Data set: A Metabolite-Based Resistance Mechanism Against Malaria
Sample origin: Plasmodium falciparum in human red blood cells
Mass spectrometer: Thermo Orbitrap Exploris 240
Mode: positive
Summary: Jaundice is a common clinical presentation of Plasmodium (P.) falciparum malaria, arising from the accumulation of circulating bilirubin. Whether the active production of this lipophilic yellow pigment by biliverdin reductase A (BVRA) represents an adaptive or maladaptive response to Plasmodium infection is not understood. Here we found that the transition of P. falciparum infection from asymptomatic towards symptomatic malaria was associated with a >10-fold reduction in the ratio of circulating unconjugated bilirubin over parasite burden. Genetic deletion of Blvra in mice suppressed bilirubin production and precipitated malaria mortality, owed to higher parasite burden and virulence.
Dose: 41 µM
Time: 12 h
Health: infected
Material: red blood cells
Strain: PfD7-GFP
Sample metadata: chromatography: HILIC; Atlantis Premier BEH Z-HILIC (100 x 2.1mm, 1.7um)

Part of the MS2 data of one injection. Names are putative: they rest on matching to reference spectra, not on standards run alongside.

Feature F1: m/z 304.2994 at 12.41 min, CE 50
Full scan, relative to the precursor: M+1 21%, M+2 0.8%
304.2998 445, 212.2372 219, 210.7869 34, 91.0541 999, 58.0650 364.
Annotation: [M]+ of C21H38N: Benzododecinium, CCCCCCCCCCCC[N+](C)(C)Cc1ccccc1, or an isomer much like it. Likely class: Benzene and substituted derivatives.
Peak formulas, by exact mass: m/z 304.2998 precursor | m/z 212.2372 C14H30N+ (loss of C7H8) | m/z 91.0541 C7H7+ | m/z 58.0650 C3H8N+
Candidates for C21H38N [M]+, with the chance of each: Benzododecinium, CCCCCCCCCCCC[N+](C)(C)Cc1ccccc1: 97% | not listed: 3%

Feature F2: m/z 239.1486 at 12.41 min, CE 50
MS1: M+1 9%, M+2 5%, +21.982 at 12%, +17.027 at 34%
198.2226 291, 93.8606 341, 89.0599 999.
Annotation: Composition C10H23O6+; not identified further.
Peak formulas, by exact mass: m/z 89.0599 C4H9O2+
Candidates for C10H22O6 [M+H]+, with the chance of each: pentaethylene glycol, OCCOCCOCCOCCOCCO: 48% | not listed: 52%

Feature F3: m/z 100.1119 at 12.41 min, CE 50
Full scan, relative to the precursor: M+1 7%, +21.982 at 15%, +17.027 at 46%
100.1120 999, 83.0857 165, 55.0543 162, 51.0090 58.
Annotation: Composition C6H14N+; not identified further.
Peak formulas, by exact mass: m/z 100.1120 precursor | m/z 83.0857 C6H11+ (loss of NH3) | m/z 55.0543 C4H7+ (loss of C2H7N)

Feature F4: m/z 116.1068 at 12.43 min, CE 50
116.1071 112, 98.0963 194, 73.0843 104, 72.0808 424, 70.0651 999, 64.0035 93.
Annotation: Composition C6H14NO+; not identified further.
Peak formulas, by exact mass: m/z 116.1071 precursor | m/z 98.0963 C6H12N+ (loss of H2O) | m/z 72.0808 C4H10N+ (loss of C2H4O) | m/z 70.0651 C4H8N+ (loss of C2H6O)

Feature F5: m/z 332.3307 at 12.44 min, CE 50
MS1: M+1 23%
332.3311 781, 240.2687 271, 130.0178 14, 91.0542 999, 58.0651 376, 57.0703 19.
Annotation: Composition C23H42N+; not identified further. Likely class: Benzene and substituted derivatives.
Peak formulas, by exact mass: m/z 332.3311 precursor | m/z 240.2687 C16H34N+ (loss of C7H8) | m/z 91.0542 C7H7+ | m/z 58.0651 C3H8N+

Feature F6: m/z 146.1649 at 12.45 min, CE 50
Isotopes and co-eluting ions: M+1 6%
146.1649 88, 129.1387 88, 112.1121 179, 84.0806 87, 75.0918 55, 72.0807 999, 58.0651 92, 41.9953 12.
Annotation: [M+H]+ of spermidine (C7H19N3); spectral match. C(CCN)CNCCCN. Belongs to Organonitrogen compounds.
Peak formulas, by exact mass: m/z 146.1649 precursor | m/z 129.1387 C7H17N2+ (loss of NH3) | m/z 75.0918 C3H11N2+ (loss of C4H9N) | m/z 72.0807 C4H10N+ from *CCCCN | m/z 58.0651 C3H8N+ (loss of C4H12N2)

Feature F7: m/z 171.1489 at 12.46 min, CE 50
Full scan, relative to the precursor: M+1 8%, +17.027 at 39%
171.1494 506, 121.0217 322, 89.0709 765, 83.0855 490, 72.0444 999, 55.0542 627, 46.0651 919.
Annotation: [M+H]+ of C9H18N2O: 3-Cyclohexyl-1,1-dimethylurea, CN(C)C(=O)NC1CCCCC1. Likely class: Organic carbonic acids and derivatives.
Peak formulas, by exact mass: m/z 171.1494 precursor | m/z 89.0709 C3H9N2O+ (loss of C6H10) | m/z 83.0855 C6H11+ from *C1CCCCC1 | m/z 72.0444 C3H6NO+ (loss of C6H13N) | m/z 55.0542 C4H7+ | m/z 46.0651 C2H8N+
Candidates for C9H18N2O [M+H]+, with the chance of each: 3-Cyclohexyl-1,1-dimethylurea, CN(C)C(=O)NC1CCCCC1: 92% | not listed: 8%

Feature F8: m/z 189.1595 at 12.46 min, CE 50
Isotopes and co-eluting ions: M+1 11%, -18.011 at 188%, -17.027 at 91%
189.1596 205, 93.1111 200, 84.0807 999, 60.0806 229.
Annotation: Composition C9H21N2O2+; not identified further.
Peak formulas, by exact mass: m/z 189.1596 precursor | m/z 84.0807 C5H10N+ | m/z 60.0806 C3H10N+
